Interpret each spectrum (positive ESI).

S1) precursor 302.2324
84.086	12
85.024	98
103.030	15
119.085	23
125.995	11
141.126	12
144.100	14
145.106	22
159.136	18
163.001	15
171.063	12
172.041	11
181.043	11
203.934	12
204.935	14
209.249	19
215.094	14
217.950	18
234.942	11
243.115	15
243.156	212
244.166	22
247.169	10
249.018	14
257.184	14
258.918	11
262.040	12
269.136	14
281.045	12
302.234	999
Composition C16H32NO4+; not identified further. Class: Fatty Acyls. Confidence 0.96. RT 194 s.
Peak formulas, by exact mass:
  302.234 C16H32NO4+ precursor
  243.156 C13H23O4+ (C3H9N lost)
  159.136 C9H19O2+ (C7H13NO2 lost)
  144.100 C7H14NO2+ (C9H18O2 lost)
  141.126 C9H17O+ (C7H15NO3 lost)
  119.085 C9H11+ (C7H21NO4 lost)

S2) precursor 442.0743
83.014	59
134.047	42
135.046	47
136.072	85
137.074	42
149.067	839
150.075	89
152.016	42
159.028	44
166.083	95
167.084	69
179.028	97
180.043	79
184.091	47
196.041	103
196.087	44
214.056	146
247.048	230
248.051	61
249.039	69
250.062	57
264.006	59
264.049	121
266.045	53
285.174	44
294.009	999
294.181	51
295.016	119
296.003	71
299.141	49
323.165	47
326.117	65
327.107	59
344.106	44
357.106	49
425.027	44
Ion C17H20N3O7S2+, likely [M+H]+ of C17H19N3O7S2; structure open. Class: Benzimidazoles. Confidence 0.91. RT 153 s.
Peak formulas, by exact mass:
  344.106 C17H18N3O3S+ (H2O4S lost)
  326.117 C14H20N3O4S+ (C3O3S lost)
  294.009 C9H12NO6S2+ (C8H8N2O lost)
  264.006 C10H6N3O4S+ (C7H14O3S lost)
  196.087 C12H10N3+
  196.041 C9H10NO2S+
  166.083 C4H12N3O4+
  152.016 C7H6NOS+
  150.075 C5H12NO4+
  136.072 C3H10N3O3+
  135.046 C5H11O2S+
Possible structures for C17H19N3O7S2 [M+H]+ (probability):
  COc1ccc2nc(S(=O)Cc3ncc(COS(=O)(=O)O)c(OC)c3C)[nH]c2c1 (in silico), p=0.20
  something else, p=0.80

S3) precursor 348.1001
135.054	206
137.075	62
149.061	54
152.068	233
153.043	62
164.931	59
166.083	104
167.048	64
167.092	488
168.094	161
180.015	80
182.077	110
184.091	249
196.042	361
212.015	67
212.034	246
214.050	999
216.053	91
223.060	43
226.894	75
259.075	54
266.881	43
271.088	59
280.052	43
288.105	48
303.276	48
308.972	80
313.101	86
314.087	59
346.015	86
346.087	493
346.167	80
Ion C16H18N3O4S+, likely [M+H]+ of C16H17N3O4S; structure open. Class: Benzimidazoles. Confidence 0.96. RT 134 s.
Peak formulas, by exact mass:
  280.052 C15H10N3OS+ (CH8O3 lost)
  271.088 C15H15N2OS+ (CH3NO3 lost)
  259.075 C10H15N2O4S+ (C6H3N lost)
  214.050 C12H8NO3+ (C4H10N2OS lost)
  196.042 C9H10NO2S+ (C7H8N2O2 lost)
  166.083 C4H12N3O4+ (C12H6S lost)
  135.054 C7H7N2O+
Possible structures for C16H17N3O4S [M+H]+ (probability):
  COc1c(CO)cnc(CS(=O)c2nc3ccc(O)cc3[nH]2)c1C (in silico), p=0.12
  something else, p=0.88

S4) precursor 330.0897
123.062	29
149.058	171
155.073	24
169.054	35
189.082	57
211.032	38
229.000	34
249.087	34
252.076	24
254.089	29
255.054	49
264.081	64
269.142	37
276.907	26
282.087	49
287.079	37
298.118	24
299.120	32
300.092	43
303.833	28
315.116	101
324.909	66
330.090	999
Composition C16H16N3O3S+; not identified further. This ion alone may not settle the call. Confidence 0.92. RT 134 s.
Peak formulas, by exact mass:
  330.090 C16H16N3O3S+ precursor
  298.118 C16H16N3O3+ (S lost)
  282.087 C15H12N3O3+ (CH4S lost)
  264.081 C12H14N3O2S+ (C4H2O lost)
  254.089 C14H12N3O2+ (C2H4OS lost)
  252.076 C14H10N3O2+ (C2H6OS lost)
  211.032 C12H7N2S+ (C4H9NO3 lost)

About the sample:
Species: Homo sapiens
Mass spectrometer: maXis
Clinical group: healthy
Material: urine
Project: DrugMetabolism
MassIVE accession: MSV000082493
